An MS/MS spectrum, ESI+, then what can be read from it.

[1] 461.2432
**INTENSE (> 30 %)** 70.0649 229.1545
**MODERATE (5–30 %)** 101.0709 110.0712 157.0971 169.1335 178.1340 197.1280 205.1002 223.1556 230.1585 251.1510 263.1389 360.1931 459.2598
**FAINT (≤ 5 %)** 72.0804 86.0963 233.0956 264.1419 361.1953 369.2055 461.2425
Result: Likely formula C20H36N4O6S ([M+H]+, ion C20H37N4O6S+). Class: Carboxylic acids and derivatives. It comes off at 147 s.
Peak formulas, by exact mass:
- 461.2425 C20H37N4O6S+ (precursor)
- 369.2055 C15H33N2O6S+ (C5H4N2 lost)
- 360.1931 C16H30N3O4S+ (C4H7NO2 lost)
- 263.1389 C14H19N2O3+ (C6H18N2O3S lost)
- 229.1545 C11H21N2O3+
- 223.1556 C11H19N4O+
- 197.1280 C10H17N2O2+
- 178.1340 C10H16N3+
- 169.1335 C9H17N2O+
- 157.0971 C7H13N2O2+
- 110.0712 C5H8N3+
- 101.0709 C4H9N2O+
- 86.0963 C5H12N+
- 70.0649 C4H8N+

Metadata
Source: Burkholderia
Acquired on: impact
Sample: strain: Burkholderia cenocepacia K56-2; medium: LB; extract: solid-phase extraction; genotype: wild type
Project: Burkholderia trimethoprim LB
